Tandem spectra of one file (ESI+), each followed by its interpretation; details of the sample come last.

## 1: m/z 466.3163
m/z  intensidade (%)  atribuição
81.0707  19  C6H9+
93.0705  20  C7H9+
95.0497  20  C6H7O+
95.0860  30  C7H11+
105.0705  23  C8H9+
107.0859  42  C8H11+
109.0652  15  C7H9O+
109.1015  30  C8H13+
119.0858  25  C9H11+
121.1015  31
123.0807  17  C8H11O+
133.1014  27
135.1169  23  C10H15+
143.0860  14  C11H11+
145.1013  21
147.0808  15  C10H11O+
147.1171  26  C11H15+
149.0965  23  C10H13O+
149.1327  13  C11H17+
157.1014  16
159.0806  13  C11H11O+
159.1174  25
161.1329  15  C12H17+
163.0758  13  C10H11O2+
171.1174  15  C13H15+
173.1330  14  C13H17+
175.1485  15  C13H19+
184.0741  22  C9H12O4+•
236.1489  14  C10H22NO5+
413.2331  23
417.1909  21
430.2960  14  C26H40NO4+ (loss of 2 H2O)
431.2453  19
448.3069  13  C26H42NO5+ (loss of H2O)
449.2140  16
466.3183  100  precursor
Formula only (level 4): ion C26H44NO6+; adduct uncertain. Elutes at 547 s.

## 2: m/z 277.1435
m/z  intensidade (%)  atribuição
93.0703  13  C7H9+
105.0704  11  C8H9+
107.0859  10  C8H11+
119.0858  13  C9H11+
121.1017  10
131.0856  10  C10H11+
133.1013  11
139.0756  11
145.1014  14
149.0960  10  C10H13O+
151.0750  10  C9H11O2+
157.1013  12
159.1171  15
161.0962  10
165.0912  26  C10H13O2+
171.1170  16  C13H15+
173.0961  10
173.1324  10
175.0755  10  C11H11O2+
175.1118  17  C12H15O+
177.0912  9  C11H13O2+
185.1323  12  C14H17+ (loss of C2H4O4)
189.0911  31  C12H13O2+ (loss of C4H8O2)
189.1274  18  C13H17O+ (loss of C3H4O3)
199.1122  14  C14H15O+ (loss of C2H6O3)
203.1069  26  C13H15O2+ (loss of C3H6O2)
203.1432  10  C14H19O+ (loss of C2H2O3)
213.1279  22  C15H17O+ (loss of CH2O2 + H2O)
215.1066  20
217.1223  34  C14H17O2+ (loss of C2H4O2)
231.1380  100  C15H19O2+ (loss of CH2O2)
235.1690  19
241.1225  41  C16H17O2+ (loss of 2 H2O)
259.1334  73  C16H19O3+ (loss of H2O)
259.1696  22
277.1443  56  precursor
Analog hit: Terrecyclic Acid | C=C1C(=O)CC2C3CCC(C(=O)O)C12CC3(C)C | [M+H]+ | delta +27.9949 | +CO. Ion C16H21O4+, neutral C16H20O4. The link is tentative. Elutes at 543 s.

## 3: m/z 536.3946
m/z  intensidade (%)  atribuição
81.0705  12  C6H9+
83.0498  6  C5H7O+
93.0705  11  C7H9+
95.0497  10  C6H7O+
95.0860  18  C7H11+
104.1075  9  C5H14NO+
105.0704  9  C8H9+
107.0858  19  C8H11+
109.0653  9  C7H9O+
109.1014  13  C8H13+
111.0809  6  C7H11O+
119.0859  16  C9H11+
121.0648  7  C8H9O+
121.1012  15
123.0806  7  C8H11O+
131.0856  7  C10H11+
133.1013  16
135.1172  7  C10H15+
137.0966  6  C9H13O+
145.1015  10
147.1174  7  C11H15+
149.0963  8  C10H13O+
149.1330  6  C11H17+
156.1024  8  C8H14NO2+
157.1018  7
159.1171  10
161.1330  6  C12H17+
171.1173  6  C13H15+
175.1124  6  C12H15O+
184.0742  12  C9H12O4+•
203.1066  6  C13H15O2+
444.3486  14  C28H46NO3+ (loss of C3H8O3)
462.3589  9  C28H48NO4+ (loss of C3H6O2)
500.3722  12
518.3857  42  C31H52NO5+ (loss of H2O)
536.3958  100  precursor
Ion formula C31H54NO6+; adduct and structure open. Estimated probability 0.99. Elutes at 564 s.

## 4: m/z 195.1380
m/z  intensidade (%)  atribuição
79.0550  4  C6H7+
81.0705  12  C6H9+
91.0547  3
93.0704  17  C7H9+
95.0860  12  C7H11+
97.0652  7  C6H9O+ (loss of C6H10O)
101.0601  5  C5H9O2+ (loss of C7H10)
105.0702  2
107.0859  24  C8H11+ (loss of C4H8O2)
109.0652  2
109.1014  3
115.0756  8  C6H11O2+ (loss of C6H8)
119.0859  4  C9H11+ (loss of C3H8O2)
121.0650  7  C8H9O+ (loss of C4H10O)
121.1015  12
131.0858  3
133.1013  13
135.0808  8  C9H11O+ (loss of C3H8O)
135.1170  100  C10H15+ (loss of C2H4O2)
139.0751  4
149.0960  6  C10H13O+ (loss of C2H6O)
149.1327  11  C11H17+ (loss of CH2O2)
153.0910  2
159.1170  8
177.0910  6
177.1275  32  C12H17O+ (loss of H2O)
178.1183  2
195.1382  25  precursor
Ion formula C12H19O2+; adduct and structure open. Estimated probability 1.00. Elutes at 548 s.

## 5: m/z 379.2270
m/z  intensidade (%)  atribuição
81.0705  13  C6H9+
91.0549  9  C7H7+
93.0704  13  C7H9+
95.0497  9  C6H7O+
95.0861  11  C7H11+
105.0703  23  C8H9+
107.0858  14  C8H11+
109.0654  12  C7H9O+
109.1016  11  C8H13+
119.0858  24  C9H11+
121.0650  8  C8H9O+
121.1015  20
131.0856  14  C10H11+
133.1013  38
135.0809  9  C9H11O+
143.0856  14  C11H11+
145.1014  30
147.0806  13  C10H11O+
147.1169  9  C11H15+
157.1015  14
159.0807  12  C11H11O+
159.1168  14
161.0962  42
161.1321  9
171.1168  22  C13H15+
173.0962  14
173.1328  10
175.1120  10  C12H15O+
183.1160  8
189.1273  15  C13H17O+
199.1116  13  C14H15O+
201.1269  9
203.1431  16
211.1114  10  C15H15O+
217.1225  13
379.2281  100  precursor
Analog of 4-Androsten-11beta-ol-3,17-dione (CC12CC(O)C3C(CCC4=CC(=O)CCC43C)C1CCC2=O); mass difference +76.0313, +C6H4. So [M+H]+ of C25H30O3. The link is tentative. Elutes at 561 s.

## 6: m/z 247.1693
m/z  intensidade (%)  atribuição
81.0704  5  C6H9+
91.0548  6  C7H7+
93.0704  6  C7H9+
95.0862  6  C7H11+
105.0702  11  C8H9+
107.0858  9  C8H11+
109.1014  4  C8H13+
117.0702  7  C9H9+
119.0859  13  C9H11+
121.1014  5
124.0871  30
131.0856  17  C10H11+
133.1012  8
135.0808  6  C9H11O+
143.0853  4  C11H11+
145.1012  58
147.0804  4  C10H11O+
147.1169  8  C11H15+
159.0803  6  C11H11O+ (loss of C5H12O)
159.1169  50
163.1122  10  C11H15O+ (loss of C5H8O)
169.1012  6  C13H13+ (loss of C3H10O2)
173.0962  11
173.1329  9  C13H17+ (loss of C3H6O2)
187.1118  14  C13H15O+ (loss of C3H8O)
187.1483  7  C14H19+ (loss of C2H4O2)
189.0908  4  C12H13O2+ (loss of C4H10)
191.1066  24  C12H15O2+ (loss of C4H8)
201.1272  8  C14H17O+ (loss of C2H6O)
201.1638  41  C15H21+ (loss of CH2O2)
205.1226  16  C13H17O2+ (loss of C3H6)
215.1063  7
219.1744  10  C15H23O+ (loss of CO)
229.1219  11
229.1580  10
247.1695  100  precursor
Ion formula C16H23O2+; adduct and structure open. Estimated probability 1.00. Elutes at 568 s.

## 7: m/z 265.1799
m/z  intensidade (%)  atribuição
81.0705  8  C6H9+
93.0705  11  C7H9+
95.0862  9  C7H11+
105.0704  7  C8H9+
107.0859  15  C8H11+
109.1016  8  C8H13+
119.0859  10  C9H11+
121.0650  9  C8H9O+
121.1014  13
123.0807  6  C8H11O+
131.0859  7  C10H11+
133.1013  10
135.0806  15  C9H11O+
135.1168  11  C10H15+
145.1013  25
147.1170  11  C11H15+
149.0962  13  C10H13O+
159.1170  17
161.0963  7
163.1118  37  C11H15O+
173.0963  6
173.1327  6  C13H17+ (loss of C3H8O3)
177.1275  7  C12H17O+ (loss of C4H8O2)
187.1122  9  C13H15O+ (loss of C3H10O2)
187.1484  6  C14H19+ (loss of C2H6O3)
191.1069  12  C12H15O2+ (loss of C4H10O)
193.1225  10
201.1641  13  C15H21+ (loss of CH2O2 + H2O)
205.1223  9  C13H17O2+ (loss of C3H8O)
205.1590  8  C14H21O+ (loss of C2H4O2)
219.1403  7
219.1744  37  C15H23O+ (loss of CH2O2)
229.1586  14  C16H21O+ (loss of 2 H2O)
247.1330  6
247.1693  37  C16H23O2+ (loss of H2O)
265.1803  100  precursor
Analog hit: Damsin | C=C1C(=O)OC2C1CCC(C)C1CCC(=O)C12C | [M+H]+ | delta +16.0313 | +CH4. Likely C16H24O3, observed as [M+H]+. The scaffold is a hypothesis. Elutes at 543 s.

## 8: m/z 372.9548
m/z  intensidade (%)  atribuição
95.0495  2
105.0702  3
107.0862  3
109.0653  3
109.1017  2
119.0859  3
121.0648  2
121.1013  2
131.0857  3
133.1013  3
145.1019  3
157.1011  2
171.1166  2
173.0963  2
220.9836  55  C10H8BrN+•
226.2170  4
299.9019  100  C10H8Br2N+ (loss of C3H7NO)
309.1847  3
313.1791  2
327.1956  3
337.1805  3
355.1524  3
355.1899  5
372.9546  9  precursor
C13H15Br2N2O+; most likely C13H14Br2N2O as [M+H]+. No structure assigned. Class: Indoles and derivatives. Estimated probability 0.98. Elutes at 537 s.

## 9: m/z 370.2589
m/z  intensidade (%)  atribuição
81.0706  31  C6H9+
83.0498  15  C5H7O+
83.0862  46  C6H11+
85.0654  22  C5H9O+
87.0445  12  C4H7O2+
91.0548  13  C7H7+
93.0704  35  C7H9+
95.0497  49  C6H7O+
95.0861  57  C7H11+
105.0704  16  C8H9+
107.0859  40  C8H11+
109.0653  100  C7H9O+
109.1016  36  C8H13+
111.0809  17  C7H11O+
113.0602  26  C6H9O2+
119.0860  21  C9H11+
121.1016  21
123.0808  20  C8H11O+
123.1171  11  C9H15+
131.0709  19  C6H11O3+
131.0855  20  C10H11+
133.1013  21
135.0806  47  C9H11O+
137.0965  20  C9H13O+
145.1016  12
147.1169  13  C11H15+
149.0963  48  C10H13O+
151.1117  14  C10H15O+
153.0911  29  C9H13O2+
165.1275  53  C11H17O+
171.1020  25  C9H15O3+
179.1067  18  C11H15O2+
180.1145  14  C11H16O2+•
285.1485  15
353.2324  12  C20H33O5+ (loss of NH3)
370.2574  13  precursor
C20H36NO5+; most likely C20H32O5 as [M+NH4]+. No structure assigned. Estimated probability 0.95. Elutes at 545 s.

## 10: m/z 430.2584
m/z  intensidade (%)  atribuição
81.0707  18  C6H9+
93.0705  14  C7H9+
95.0861  16  C7H11+
105.0703  21  C8H9+
107.0859  26  C8H11+
109.0653  16  C7H9O+
111.0810  14  C7H11O+
119.0859  39  C9H11+
121.0652  12  C8H9O+
121.1017  14
123.0808  14  C8H11O+
133.1013  23
135.0805  42  C9H11O+
145.1014  17
147.0806  55  C10H11O+
149.0967  12  C10H13O+
151.0759  20  C9H11O2+
153.0911  59  C9H13O2+
157.1017  13
159.0806  36  C11H11O+
161.0962  100
161.1327  41  C12H17+
171.1172  14  C13H15+
173.0969  12
173.1332  12  C13H17+
175.1119  13  C12H15O+
179.1066  19  C11H15O2+
189.1279  17  C13H17O+
195.1015  28  C11H15O3+
201.1281  17  C14H17O+
225.1276  19  C16H17O+
235.1326  21  C14H19O3+
241.1232  16  C16H17O2+
243.1389  13  C16H19O2+
377.2122  53  C25H29O3+ (loss of 2 H2O + NH3)
395.2247  50
C25H36NO5+; most likely C25H32O5 as [M+NH4]+. No structure assigned. Estimated probability 0.94. Elutes at 559 s.

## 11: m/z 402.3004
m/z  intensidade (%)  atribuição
81.0705  5  C6H9+
83.0497  4  C5H7O+
91.0548  5  C7H7+
93.0704  7  C7H9+
95.0497  4  C6H7O+
95.0860  8  C7H11+
97.0655  5  C6H9O+
105.0706  4  C8H9+
107.0862  9  C8H11+
109.0656  5  C7H9O+
112.1126  6  C7H14N+
119.0858  5  C9H11+
121.0652  4  C8H9O+
121.1015  5
123.0806  4  C8H11O+
133.1016  8
143.0854  4  C11H11+
145.1013  7
147.0808  5  C10H11O+
147.1167  4  C11H15+
155.1064  10  C9H15O2+
157.1014  4
159.1169  6
161.0964  4
171.1165  4  C13H15+
173.0968  5
185.0968  4  C13H13O+
187.1483  4  C14H19+
199.1478  4  C15H19+
215.1066  4  C14H15O2+
339.1984  4
366.2793  33  C25H36NO+ (loss of 2 H2O)
367.1543  4
367.1932  5
385.2006  6
402.3011  100  precursor
Ion formula C25H40NO3+; adduct and structure open. Estimated probability 0.99. Elutes at 537 s.

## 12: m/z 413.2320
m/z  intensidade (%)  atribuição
81.0705  32  C6H9+
83.0498  29  C5H7O+
93.0704  50  C7H9+
95.0495  32  C6H7O+
95.0859  27  C7H11+
105.0704  52  C8H9+
107.0859  50  C8H11+
109.0652  39  C7H9O+
109.1015  26  C8H13+
111.0806  28  C7H11O+
119.0858  60  C9H11+
121.1016  35
123.0806  26  C8H11O+
133.1013  50
135.0803  41  C9H11O+
145.1013  43
147.0805  55  C10H11O+
149.0963  59  C10H13O+
153.0911  89  C9H13O2+
157.1008  31
159.0806  44  C11H11O+
159.1168  29
161.0962  100
161.1326  47  C12H17+
171.1158  33
173.0958  28
177.0909  62  C11H13O2+
179.1071  32  C11H15O2+
195.1019  34  C11H15O3+
201.1278  45  C14H17O+
225.1273  29  C16H17O+
241.1229  27  C16H17O2+
349.2163  26  C24H29O2+ (loss of CH2O2 + H2O)
377.2129  46  C25H29O3+ (loss of 2 H2O)
395.2231  69  C25H31O4+ (loss of H2O)
413.2339  48  precursor
Ion formula C25H33O5+; adduct and structure open. Estimated probability 1.00. Elutes at 561 s.

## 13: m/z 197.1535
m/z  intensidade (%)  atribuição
79.0549  5  C6H7+
81.0705  22  C6H9+
83.0499  3  C5H7O+
83.0861  11  C6H11+
85.0653  4  C5H9O+
91.0549  2  C7H7+
93.0703  7  C7H9+
95.0497  2  C6H7O+
95.0860  31  C7H11+
97.0653  19  C6H9O+
97.1015  2  C7H13+
101.0602  4  C5H9O2+ (loss of C7H12)
105.0703  16  C8H9+ (loss of C4H12O2)
107.0859  14  C8H11+ (loss of C4H10O2)
109.0651  6  C7H9O+ (loss of C5H12O)
109.1016  6  C8H13+ (loss of C4H8O2)
115.0756  23  C6H11O2+ (loss of C6H10)
119.0858  30  C9H11+ (loss of C3H10O2)
121.1014  20
123.0807  21  C8H11O+ (loss of C4H10O)
127.0756  6  C7H11O2+ (loss of C5H10)
133.1013  17
135.1169  28  C10H15+ (loss of C2H6O2)
137.0965  5  C9H13O+ (loss of C3H8O)
137.1326  52  C10H17+ (loss of C2H4O2)
141.0911  13  C8H13O2+ (loss of C4H8)
151.0751  2
151.1120  6
161.0964  4
161.1325  100  C12H17+ (loss of 2 H2O)
179.1078  8
179.1430  78  C12H19O+ (loss of H2O)
197.1535  16  precursor
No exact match. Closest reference: 3-hydroxylauric acid, CCCCCCCCCC(O)CC(=O)O ([M+H-H2O]+ 199.1693), shifted by -2.0157 (-H2). Ion formula C12H21O2+. The formula is firmer than the structure. Elutes at 563 s.

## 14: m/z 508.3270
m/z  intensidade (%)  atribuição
81.0707  8  C6H9+
86.0971  23  C5H12N+
93.0704  12  C7H9+
95.0498  8  C6H7O+
95.0863  11  C7H11+
97.0655  5  C6H9O+
104.1075  100  C5H14NO+
105.0705  8  C8H9+
107.0859  12  C8H11+
109.0656  6  C7H9O+
109.1019  10  C8H13+
111.0447  5  C6H7O2+
113.0603  5  C6H9O2+
119.0862  9  C9H11+
121.1019  9
123.1173  6  C9H15+
125.0963  5  C8H13O+
131.0859  7  C10H11+
132.1020  26  C6H14NO2+
133.1021  8
135.0811  7  C9H11O+
135.1167  6  C10H15+
145.1021  8
147.1173  6  C11H15+
159.1180  6
161.0965  6
163.1125  6  C11H15O+
171.1170  5  C13H15+
175.1125  5  C12H15O+
187.1118  7  C13H15O+
189.0925  5
197.1336  6  C15H17+
215.1075  5  C14H15O2+
390.2345  9
473.2525  5
508.3287  79  precursor
Ion formula C28H46NO7+; adduct and structure open. Estimated probability 0.91. Elutes at 567 s.

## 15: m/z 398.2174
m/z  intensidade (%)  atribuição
79.0549  49  C6H7+
81.0707  34  C6H9+
83.0498  20  C5H7O+
91.0548  60  C7H7+
93.0704  41  C7H9+
95.0861  39  C7H11+
99.0445  33
105.0704  59  C8H9+
107.0497  18  C7H7O+
107.0860  91  C8H11+
109.0652  12  C7H9O+
111.0446  32  C6H7O2+
117.0702  68  C9H9+
119.0861  37  C9H11+
121.1015  22
129.0702  15
131.0495  18  C9H7O+
131.0858  100  C10H11+
133.1014  84
135.0805  15  C9H11O+
135.1168  13  C10H15+
145.0497  45
145.0647  24  C10H9O+
145.1012  52
149.0599  20  C9H9O2+
153.0909  12
157.1017  13
159.0806  27  C11H11O+
159.1169  29
163.0751  17  C10H11O2+
173.0963  16
173.1327  97  C13H17+
177.0917  15
183.1175  12  C14H15+
201.1274  31  C14H17O+
219.1378  22
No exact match. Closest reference: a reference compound, CC1CCC2(C)C(CC(O)C(O)C23CO3)C1(C)CCC1=CC(=O)OC1O ([M+NH4]+ 384.2381), shifted by +13.9793 (+O -H2). Ion C20H32NO7+, neutral C20H28O7. Treat the relationship as a lead only. Elutes at 541 s.

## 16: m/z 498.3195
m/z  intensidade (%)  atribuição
81.0705  5  C6H9+
86.0971  12  C5H12N+
91.0548  3
93.0706  6  C7H9+
95.0497  6  C6H7O+
95.0861  7  C7H11+
97.0654  4  C6H9O+
104.1075  11  C5H14NO+
105.0706  7  C8H9+
107.0859  8  C8H11+
109.0655  6  C7H9O+
109.1017  8  C8H13+
111.0446  3
119.0861  7  C9H11+
121.0656  4
121.1014  5
123.0811  4
125.0004  6  C2H6O4P+
125.0600  4  C7H9O2+
133.1015  5
135.0803  5  C9H11O+
137.0961  4
145.1014  6
147.0807  4  C10H11O+
151.0761  4
157.1015  4
159.1170  4
161.0960  4
168.0784  13  C5H15NO3P+
171.1169  4  C13H15+
173.0965  5
183.1172  5  C14H15+
184.0734  100  C5H15NO4P+
189.1274  3
197.1321  3
203.1079  3
Ion formula C23H49NO8P+; adduct and structure open. Class: Glycerophospholipids. Estimated probability 0.98. Elutes at 562 s.

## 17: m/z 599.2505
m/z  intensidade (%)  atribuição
81.0704  3
91.0546  3
93.0703  4
95.0497  4
95.0859  3
105.0703  3
107.0861  3
109.0650  3
119.0856  3
121.1015  3
123.0809  2
131.0859  4
133.0650  3
133.1018  4
135.0807  3
135.1175  2
151.0756  3
161.0966  3
173.0965  3
187.1117  3
225.1417  4
238.1100  3
241.1335  4
253.1336  58  C16H17N2O+
267.1124  2
285.1247  7  C16H17N2O3+
287.1389  5  C16H19N2O3+
313.1198  3
331.1286  4
497.2173  3
509.2529  4
512.0280  2
525.2507  26  C31H33N4O4+ (loss of C2H2O3)
527.2703  8
553.2449  28  C32H33N4O5+ (loss of CH2O2)
571.2552  100  C32H35N4O6+ (loss of CO)
Ion formula C33H35N4O7+; adduct and structure open. Estimated probability 0.97. Elutes at 542 s.

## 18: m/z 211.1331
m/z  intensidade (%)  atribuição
81.0706  2
95.0861  2
105.0704  2
109.0652  4  C7H9O+
123.0807  11  C8H11O+ (loss of C4H8O2)
123.1172  2
133.1013  6
147.1170  3
151.1118  100  C10H15O+ (loss of C2H4O2)
165.1275  12  C11H17O+ (loss of CH2O2)
179.1066  4
193.1225  5  C12H17O2+ (loss of H2O)
211.1325  17  precursor
C12H19O3+; most likely C12H18O3 as [M+H]+. No structure assigned. Estimated probability 0.92. Elutes at 522 s.
Ranked candidates for C12H18O3 [M+H]+: Jasmonic acid, CCC=CCC1C(=O)CCC1CC(=O)O (0.21); CCCc1oc(CCC(=O)O)c(C)c1C (in silico) (0.09); other (0.70)

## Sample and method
Source given for the study: environmental samples
Instrument: Q Exactive
Preparation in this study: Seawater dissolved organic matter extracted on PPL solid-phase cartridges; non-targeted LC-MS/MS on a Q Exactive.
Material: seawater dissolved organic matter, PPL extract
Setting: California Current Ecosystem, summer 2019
Extract: PPL solid-phase extraction
Dataset: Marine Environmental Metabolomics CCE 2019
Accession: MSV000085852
